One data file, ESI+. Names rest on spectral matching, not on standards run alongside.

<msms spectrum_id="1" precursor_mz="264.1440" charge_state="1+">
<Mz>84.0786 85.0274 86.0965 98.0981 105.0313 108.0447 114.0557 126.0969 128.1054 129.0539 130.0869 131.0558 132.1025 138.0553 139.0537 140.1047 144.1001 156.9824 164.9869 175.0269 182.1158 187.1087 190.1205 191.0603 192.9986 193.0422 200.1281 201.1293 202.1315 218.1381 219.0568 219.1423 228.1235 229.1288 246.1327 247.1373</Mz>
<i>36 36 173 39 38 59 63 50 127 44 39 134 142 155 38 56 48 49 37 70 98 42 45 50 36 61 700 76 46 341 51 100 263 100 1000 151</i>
<label>"" "" "C5H12N+" "" "" "C6H6NO+" "C5H8NO2+" "" "" "C6H9O3+" "" "" "C6H14NO2+" "C7H8NO2+" "" "" "" "" "" "" "" "" "" "" "" "" "C10H18NO3+ (loss of CH2O2 + H2O)" "" "" "C10H20NO4+ (loss of CH2O2)" "" "" "C11H18NO4+ (loss of 2 H2O)" "" "C11H20NO5+ (loss of H2O)" ""</label>
</msms>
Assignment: Ion C11H22NO6+, likely [M+H]+ of C11H21NO6; structure open. Likely class: Carboxylic acids and derivatives. Confidence 0.95. tR 0.5 min.
Possible structures for C11H21NO6 [M+H]+ (probability): 0.19 CC(C)CC(NCC(=O)C(O)C(O)CO)C(=O)O; 0.11 CC(C)CC(NCC1(O)OCC(O)C1O)C(=O)O (in silico); 0.04 CCC(C)C(NCC(=O)C(O)C(O)CO)C(=O)O; 0.66 not listed

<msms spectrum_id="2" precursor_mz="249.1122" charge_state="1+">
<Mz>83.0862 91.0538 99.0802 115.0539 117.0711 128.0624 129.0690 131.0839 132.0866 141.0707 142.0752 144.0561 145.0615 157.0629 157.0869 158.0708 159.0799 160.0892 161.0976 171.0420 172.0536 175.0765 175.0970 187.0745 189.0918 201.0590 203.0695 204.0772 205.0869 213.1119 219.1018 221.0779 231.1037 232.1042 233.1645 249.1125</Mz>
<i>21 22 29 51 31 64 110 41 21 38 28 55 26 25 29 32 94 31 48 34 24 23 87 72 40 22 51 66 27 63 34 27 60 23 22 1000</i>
<label>"C6H11+" "C7H7+" "C6H11O+" "C9H7+" "" "C10H8+•" "C10H9+" "" "" "C11H9+" "" "C10H8O+•" "" "" "" "" "C11H11O+ (loss of C3H6O3)" "C11H12O+•" "" "" "" "" "" "C12H11O2+ (loss of C2H6O2)" "C12H13O2+ (loss of C2H4O2)" "" "C12H11O3+ (loss of C2H6O)" "C12H12O3+•" "" "" "C13H15O3+ (loss of CH2O)" "" "" "" "" "precursor"</label>
</msms>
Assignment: Composition C14H17O4+; not identified further. Confidence 1.00. tR 2.8 min.

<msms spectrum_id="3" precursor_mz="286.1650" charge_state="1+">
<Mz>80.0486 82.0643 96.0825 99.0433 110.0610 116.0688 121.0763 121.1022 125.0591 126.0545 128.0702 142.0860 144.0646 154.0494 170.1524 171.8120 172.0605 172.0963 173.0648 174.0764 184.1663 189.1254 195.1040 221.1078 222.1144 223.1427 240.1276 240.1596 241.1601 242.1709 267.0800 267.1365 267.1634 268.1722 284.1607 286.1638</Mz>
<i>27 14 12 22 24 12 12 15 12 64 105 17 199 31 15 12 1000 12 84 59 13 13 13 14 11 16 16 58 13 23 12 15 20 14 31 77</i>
<label>"" "" "" "" "" "" "" "" "" "C6H8NO2+" "C6H10NO2+" "" "C6H10NO3+" "" "" "" "C7H10NO4+" "" "" "C7H12NO4+" "" "" "" "" "" "" "" "C13H22NO3+ (loss of CH2O2)" "" "" "" "" "" "" "" "precursor"</label>
</msms>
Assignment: Ion C14H24NO5+, likely [M+H]+ of C14H23NO5; structure open. Likely class: Carboxylic acids and derivatives. Confidence 0.94. tR 2.8 min.

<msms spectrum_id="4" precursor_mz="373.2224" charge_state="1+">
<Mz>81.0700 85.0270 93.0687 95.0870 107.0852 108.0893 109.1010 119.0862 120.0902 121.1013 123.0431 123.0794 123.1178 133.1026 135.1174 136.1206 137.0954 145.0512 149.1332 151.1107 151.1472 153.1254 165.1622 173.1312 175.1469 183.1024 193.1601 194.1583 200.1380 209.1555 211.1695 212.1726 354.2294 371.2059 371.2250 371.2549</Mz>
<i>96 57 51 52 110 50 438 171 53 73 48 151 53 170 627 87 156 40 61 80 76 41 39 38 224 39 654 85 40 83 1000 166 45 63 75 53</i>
<label>"C6H9+" "" "" "" "C8H11+" "" "C8H13+" "C9H11+" "" "C9H13+" "" "" "C9H15+" "" "C10H15+" "" "C9H13O+" "" "C11H17+" "C10H15O+" "C11H19+" "" "" "" "" "" "" "" "" "" "C13H23O2+" "" "" "" "" ""</label>
</msms>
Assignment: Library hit: OC1C(CO)OC(OC(C)CCC2=C(C)CC(=O)CC2(C)C)C(O)C1O; C19H32O7; [M+H]+. No standard was run, so an isomer is possible. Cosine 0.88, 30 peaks. tR 3.0 min.

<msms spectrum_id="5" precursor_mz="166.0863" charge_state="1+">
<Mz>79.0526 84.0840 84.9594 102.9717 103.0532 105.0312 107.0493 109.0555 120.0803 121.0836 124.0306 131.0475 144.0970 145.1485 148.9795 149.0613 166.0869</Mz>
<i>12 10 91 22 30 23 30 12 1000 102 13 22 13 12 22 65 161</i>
<label>"" "" "" "" "" "" "C7H7O+ (loss of C2H5NO)" "" "C8H10N+ (loss of CH2O2)" "" "" "" "" "" "" "" "precursor"</label>
</msms>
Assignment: [M+H]+, C9H11NO2, NC(Cc1ccccc1)C(=O)O, Phenylalanine [level 2]. Compound class: Organic acids and derivatives > Carboxylic acids and derivatives. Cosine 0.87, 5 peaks. tR 1.0 min.

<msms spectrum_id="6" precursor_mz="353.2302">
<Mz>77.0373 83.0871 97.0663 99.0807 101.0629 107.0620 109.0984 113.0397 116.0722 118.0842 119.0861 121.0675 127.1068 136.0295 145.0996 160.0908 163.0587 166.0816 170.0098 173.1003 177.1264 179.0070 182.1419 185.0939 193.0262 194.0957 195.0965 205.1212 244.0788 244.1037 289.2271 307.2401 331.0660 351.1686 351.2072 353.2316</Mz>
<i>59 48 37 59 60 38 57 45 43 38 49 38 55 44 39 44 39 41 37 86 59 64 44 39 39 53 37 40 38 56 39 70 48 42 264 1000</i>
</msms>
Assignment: No annotation. tR 3.5 min.

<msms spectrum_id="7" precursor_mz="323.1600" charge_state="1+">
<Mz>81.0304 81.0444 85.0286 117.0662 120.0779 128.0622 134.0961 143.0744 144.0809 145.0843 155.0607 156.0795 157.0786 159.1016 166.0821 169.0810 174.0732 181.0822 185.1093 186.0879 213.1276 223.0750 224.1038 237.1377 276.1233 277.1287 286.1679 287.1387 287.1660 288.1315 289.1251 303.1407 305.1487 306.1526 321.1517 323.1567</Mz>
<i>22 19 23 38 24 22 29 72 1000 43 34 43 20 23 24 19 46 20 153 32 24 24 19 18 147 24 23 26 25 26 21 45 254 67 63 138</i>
<label>"" "" "" "" "" "" "" "" "C10H10N+" "" "" "" "" "" "" "" "" "" "" "" "" "" "" "" "C15H18NO4+ (loss of CH5NO)" "" "" "" "" "" "" "" "C16H21N2O4+ (loss of H2O)" "" "" ""</label>
</msms>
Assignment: Ion C16H23N2O5+, likely [M+H]+ of C16H22N2O5; structure open. Confidence 0.93. tR 2.7 min.
Possible structures for C16H22N2O5 [M+H]+ (probability): 0.12 OCC1OC(O)C(NCCc2c[nH]c3ccccc23)C(O)C1O (in silico); 0.06 NCCc1cn(C2OC(CO)C(O)C(O)C2O)c2ccccc12; 0.04 OCC1OC(NCCc2c[nH]c3ccccc23)C(O)C(O)C1O (in silico); 0.78 not listed

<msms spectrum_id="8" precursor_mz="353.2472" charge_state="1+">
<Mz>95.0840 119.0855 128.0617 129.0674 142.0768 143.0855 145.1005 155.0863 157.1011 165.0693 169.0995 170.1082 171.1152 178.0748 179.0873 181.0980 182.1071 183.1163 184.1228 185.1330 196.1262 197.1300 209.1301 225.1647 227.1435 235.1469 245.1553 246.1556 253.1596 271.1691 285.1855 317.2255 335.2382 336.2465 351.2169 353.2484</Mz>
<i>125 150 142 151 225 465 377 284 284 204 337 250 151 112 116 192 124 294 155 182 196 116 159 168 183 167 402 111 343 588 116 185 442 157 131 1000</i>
<label>"" "C9H11+" "C10H8+•" "" "C11H10+•" "C11H11+" "C11H13+" "C12H11+" "C12H13+" "C13H9+" "" "C13H14+•" "" "" "" "" "" "C14H15+" "" "C14H17+" "" "" "" "" "C16H19O+" "" "" "" "C18H21O+" "C18H23O2+ (loss of C6H10)" "C19H25O2+ (loss of C5H8)" "C24H29+ (loss of 2 H2O)" "" "" "" "precursor"</label>
</msms>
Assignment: Composition C24H33O2+; not identified further. Likely class: Steroids and steroid derivatives. Confidence 1.00. tR 3.7 min.

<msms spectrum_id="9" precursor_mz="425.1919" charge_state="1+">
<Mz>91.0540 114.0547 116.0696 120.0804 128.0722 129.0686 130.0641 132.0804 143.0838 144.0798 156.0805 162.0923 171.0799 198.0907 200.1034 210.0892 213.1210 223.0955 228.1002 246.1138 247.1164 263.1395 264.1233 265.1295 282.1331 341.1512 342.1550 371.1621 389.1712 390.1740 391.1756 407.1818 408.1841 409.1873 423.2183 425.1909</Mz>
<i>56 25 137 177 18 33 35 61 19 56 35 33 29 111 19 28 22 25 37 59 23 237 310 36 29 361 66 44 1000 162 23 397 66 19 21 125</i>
<label>"C7H7+" "" "C5H10NO2+" "C8H10N+" "" "" "" "C9H10N+" "" "C10H10N+" "" "" "" "C13H12NO+" "" "" "" "" "" "" "" "C14H19N2O3+" "C14H18NO4+" "" "" "" "" "" "C20H25N2O6+ (loss of 2 H2O)" "" "" "C20H27N2O7+ (loss of H2O)" "" "" "" "precursor"</label>
</msms>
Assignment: Ion C20H29N2O8+, likely [M+H]+ of C20H28N2O8; structure open. Likely class: Carboxylic acids and derivatives. Confidence 0.97. tR 2.7 min.
Possible structures for C20H28N2O8 [M+H]+ (probability): 0.19 O=C(CNC(Cc1ccccc1)C(=O)N1CCCC1C(=O)O)C(O)C(O)C(O)CO (in silico); 0.04 O=C(O)C1CCCN1C(=O)C(Cc1ccccc1)NCC1(O)OC(CO)C(O)C1O (in silico); 0.77 not listed

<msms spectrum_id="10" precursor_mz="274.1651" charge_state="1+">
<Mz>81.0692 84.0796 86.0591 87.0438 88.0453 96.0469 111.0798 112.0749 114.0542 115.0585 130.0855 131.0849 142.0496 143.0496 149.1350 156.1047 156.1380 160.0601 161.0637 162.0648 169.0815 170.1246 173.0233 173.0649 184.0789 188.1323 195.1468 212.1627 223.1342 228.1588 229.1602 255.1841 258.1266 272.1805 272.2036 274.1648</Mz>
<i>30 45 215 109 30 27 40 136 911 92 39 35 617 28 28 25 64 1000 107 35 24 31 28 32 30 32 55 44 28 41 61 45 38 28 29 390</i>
<label>"" "" "C4H8NO+" "C4H7O2+" "" "" "" "C6H10NO+" "C5H8NO2+" "" "" "" "C6H8NO3+" "" "" "" "C9H18NO+" "C6H10NO4+" "" "" "" "" "" "" "" "" "" "" "" "C12H22NO3+ (loss of CH2O2)" "" "" "" "" "" "precursor"</label>
</msms>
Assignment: Ion C13H24NO5+, likely [M+H]+ of C13H23NO5; structure open. Likely class: Carboxylic acids and derivatives. Confidence 0.97. tR 2.8 min.
Possible structures for C13H23NO5 [M+H]+ (probability): 0.21 CCCCCC(=O)CC(NCCCC(=O)O)C(=O)O (in silico); 0.79 not listed

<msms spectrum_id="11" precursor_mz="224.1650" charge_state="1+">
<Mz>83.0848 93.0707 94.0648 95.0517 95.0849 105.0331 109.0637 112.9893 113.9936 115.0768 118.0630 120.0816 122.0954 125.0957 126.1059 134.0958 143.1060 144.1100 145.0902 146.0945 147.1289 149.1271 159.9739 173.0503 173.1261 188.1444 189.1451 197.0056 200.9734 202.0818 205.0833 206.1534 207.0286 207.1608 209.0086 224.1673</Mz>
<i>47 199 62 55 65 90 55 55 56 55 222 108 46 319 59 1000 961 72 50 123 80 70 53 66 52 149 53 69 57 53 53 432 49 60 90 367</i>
<label>"C6H11+" "C7H9+" "C6H8N+" "" "C7H11+" "C7H5O+" "" "" "" "" "" "C8H10N+" "C8H12N+" "C8H13O+ (loss of C5H9NO)" "" "C9H12N+ (loss of C4H10O2)" "C8H15O2+ (loss of C5H7N)" "" "" "" "" "" "" "" "" "" "" "" "" "" "" "C13H20NO+ (loss of H2O)" "" "" "" ""</label>
</msms>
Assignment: Ion C13H22NO2+, likely [M+H]+ of C13H21NO2; structure open. Confidence 0.93. tR 3.6 min.

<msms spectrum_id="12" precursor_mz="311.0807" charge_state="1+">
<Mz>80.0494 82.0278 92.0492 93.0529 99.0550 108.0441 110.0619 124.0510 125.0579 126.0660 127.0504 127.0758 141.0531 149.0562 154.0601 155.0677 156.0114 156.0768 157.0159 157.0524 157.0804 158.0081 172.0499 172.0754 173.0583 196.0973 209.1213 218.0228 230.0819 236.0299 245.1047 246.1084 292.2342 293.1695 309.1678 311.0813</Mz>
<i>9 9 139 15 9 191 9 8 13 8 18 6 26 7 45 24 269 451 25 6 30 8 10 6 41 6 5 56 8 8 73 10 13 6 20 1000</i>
<label>"C5H6N+" "" "C6H6N+" "" "" "C6H6NO+" "" "" "" "C5H8N3O+" "C5H7N2O2+" "" "" "" "C6H8N3O2+" "" "C6H6NO2S+" "C6H10N3O2+" "" "" "" "" "" "" "" "" "" "C6H8N3O4S+ (loss of C6H7N)" "" "" "" "" "" "" "" "precursor"</label>
</msms>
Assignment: Neutral formula C12H14N4O4S ([M+H]+); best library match Sulfadimethoxine, SMILES COc1cc(NS(=O)(=O)c2ccc(N)cc2)nc(OC)n1. Ambiguous: Sulfadoxine (COc1ncnc(NS(=O)(=O)c2ccc(N)cc2)c1OC) fits too. Class: Benzenoids / Benzene and substituted derivatives. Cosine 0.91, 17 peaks. tR 3.2 min.

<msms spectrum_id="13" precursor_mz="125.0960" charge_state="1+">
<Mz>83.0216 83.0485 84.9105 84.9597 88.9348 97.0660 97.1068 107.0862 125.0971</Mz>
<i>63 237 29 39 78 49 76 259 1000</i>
<label>"" "C5H7O+ (loss of C3H6)" "" "" "" "" "" "C8H11+ (loss of H2O)" "precursor"</label>
</msms>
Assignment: Ion C8H13O+, likely [M+H]+ of C8H12O; structure open. Confidence 0.98. tR 2.6 min.
Possible structures for C8H12O [M+H]+ (probability): 0.28 2,4-Octadienal, CCCC=CC=CC=O; 0.05 2,3-Dimethyl-2-cyclohexen-1-one, CC1=C(C)C(=O)CCC1; 0.67 not listed

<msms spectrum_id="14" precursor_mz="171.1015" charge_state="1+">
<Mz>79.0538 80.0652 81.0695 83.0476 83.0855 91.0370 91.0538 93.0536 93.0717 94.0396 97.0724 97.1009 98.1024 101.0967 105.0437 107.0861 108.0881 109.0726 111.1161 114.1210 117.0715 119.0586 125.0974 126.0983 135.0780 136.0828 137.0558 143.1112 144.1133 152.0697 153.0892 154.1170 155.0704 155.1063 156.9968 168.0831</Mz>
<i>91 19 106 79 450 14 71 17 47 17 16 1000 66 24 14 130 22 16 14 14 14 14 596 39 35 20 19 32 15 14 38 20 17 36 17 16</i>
<label>"C6H7+ (loss of C3H8O3)" "" "C6H9+ (loss of C3H6O3)" "" "C6H11+ (loss of C3H4O3)" "" "C7H7+ (loss of C2H8O3)" "" "" "" "" "C7H13+ (loss of C2H2O3)" "" "" "" "C8H11+ (loss of CH2O2 + H2O)" "" "" "" "" "" "" "" "" "" "" "" "" "" "" "" "" "" "" "" ""</label>
</msms>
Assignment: Composition C9H15O3+; not identified further. Confidence 1.00. tR 3.0 min.
Possible structures for C9H14O3 [M+H]+ (probability): 0.06 3-butyl-3-methyloxolane-2,5-dione, CCCCC1(C)CC(=O)OC1=O; 0.04 4-butyloxane-2,6-dione, CCCCC1CC(=O)OC(=O)C1; 0.90 not listed

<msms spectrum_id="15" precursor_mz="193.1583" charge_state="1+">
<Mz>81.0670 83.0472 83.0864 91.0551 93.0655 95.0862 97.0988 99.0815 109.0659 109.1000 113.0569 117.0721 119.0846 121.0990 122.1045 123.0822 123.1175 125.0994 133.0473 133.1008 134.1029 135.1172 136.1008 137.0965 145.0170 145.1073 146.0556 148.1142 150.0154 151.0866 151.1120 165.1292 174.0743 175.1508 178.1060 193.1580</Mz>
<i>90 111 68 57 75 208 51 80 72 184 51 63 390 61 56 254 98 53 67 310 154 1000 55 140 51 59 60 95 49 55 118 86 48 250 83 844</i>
<label>"" "" "C6H11+" "C7H7+" "" "C7H11+ (loss of C6H10O)" "" "" "" "" "" "" "C9H11+ (loss of C4H10O)" "" "" "" "C9H15+ (loss of C4H6O)" "" "" "C10H13+ (loss of C3H8O)" "" "C10H15+ (loss of C3H6O)" "" "C9H13O+ (loss of C4H8)" "" "" "" "" "" "" "C10H15O+ (loss of C3H6)" "" "" "" "" "precursor"</label>
</msms>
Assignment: Composition C13H21O+; not identified further. Confidence 0.91. tR 3.3 min.
Possible structures for C13H20O [M+H]+ (probability): 0.30 beta-ionone, CC(=O)C=CC1=C(C)CCCC1(C)C; 0.18 Ionone, CC(=O)C=CC1C(C)=CCCC1(C)C; 0.06 CC1(C)CCCC2=C1CC(C=O)CC2; 0.05 pseudoionone, CC(=O)C=CC=C(C)CCC=C(C)C; 0.41 not listed

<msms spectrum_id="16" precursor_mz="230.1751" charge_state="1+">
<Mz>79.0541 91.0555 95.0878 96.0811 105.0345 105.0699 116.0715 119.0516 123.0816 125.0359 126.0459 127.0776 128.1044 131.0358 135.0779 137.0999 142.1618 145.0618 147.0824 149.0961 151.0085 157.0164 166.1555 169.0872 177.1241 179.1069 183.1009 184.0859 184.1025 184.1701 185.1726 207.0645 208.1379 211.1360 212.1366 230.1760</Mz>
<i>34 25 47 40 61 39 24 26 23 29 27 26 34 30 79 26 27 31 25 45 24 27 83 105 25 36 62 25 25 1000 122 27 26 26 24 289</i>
<label>"" "" "" "C6H10N+" "" "" "" "" "" "" "" "" "" "" "" "" "" "" "" "C10H13O+ (loss of C2H11NO2)" "" "" "" "" "" "" "" "" "" "C11H22NO+ (loss of CH2O2)" "" "" "" "" "" "precursor"</label>
</msms>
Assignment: Ion C12H24NO3+, likely [M+H]+ of C12H23NO3; structure open. Likely class: Carboxylic acids and derivatives. Confidence 0.94. tR 2.9 min.

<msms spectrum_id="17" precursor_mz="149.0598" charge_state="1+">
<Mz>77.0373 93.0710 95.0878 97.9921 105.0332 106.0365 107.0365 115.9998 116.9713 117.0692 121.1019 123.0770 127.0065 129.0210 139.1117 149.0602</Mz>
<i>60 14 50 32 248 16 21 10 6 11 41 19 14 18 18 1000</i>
<label>"" "" "" "" "C7H5O+ (loss of C2H4O)" "" "" "" "" "" "" "" "" "" "" "precursor"</label>
</msms>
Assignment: Ion C9H9O2+, likely [M+H]+ of C9H8O2; structure open. Confidence 0.91. tR 2.9 min.
Possible structures for C9H8O2 [M+H]+ (probability): 0.07 Cinnamic acid, O=C(O)C=Cc1ccccc1; 0.07 Vinyl benzoate, C=COC(=O)c1ccccc1; 0.86 not listed

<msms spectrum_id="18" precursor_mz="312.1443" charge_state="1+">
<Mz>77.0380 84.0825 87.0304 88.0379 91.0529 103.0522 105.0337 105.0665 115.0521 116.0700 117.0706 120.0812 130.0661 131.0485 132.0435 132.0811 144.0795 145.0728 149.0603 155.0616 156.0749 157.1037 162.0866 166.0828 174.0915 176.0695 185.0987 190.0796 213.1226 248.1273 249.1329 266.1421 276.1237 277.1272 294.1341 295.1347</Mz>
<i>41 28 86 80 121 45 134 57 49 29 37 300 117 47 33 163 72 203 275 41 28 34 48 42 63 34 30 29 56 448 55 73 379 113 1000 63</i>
<label>"C6H5+" "" "" "" "" "" "C7H5O+" "" "" "" "" "C8H10N+" "" "C9H7O+" "" "C9H10N+" "" "" "C9H9O2+" "" "" "" "" "" "C11H12NO+" "" "" "" "" "C14H18NO3+ (loss of CH2O2 + H2O)" "" "" "C15H18NO4+ (loss of 2 H2O)" "" "C15H20NO5+ (loss of H2O)" ""</label>
</msms>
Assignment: Ion C15H22NO6+, likely [M+H]+ of C15H21NO6; structure open. Confidence 0.97. tR 2.6 min.
Possible structures for C15H21NO6 [M+H]+ (probability): 0.13 CC1OC(O)(CNC(Cc2ccccc2)C(=O)O)C(O)C1O (in silico); 0.87 not listed

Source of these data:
Organism: Homo sapiens
Mass spectrometer: maXis
Sample: recent antibiotic use: <1 month; material: stool; extract: ethanol extraction
Data set: CMI - UVA Fecal Metabolomics 10.11.2018
Keywords: CMI, GNPS, Fecal, Metabolomics
Accession: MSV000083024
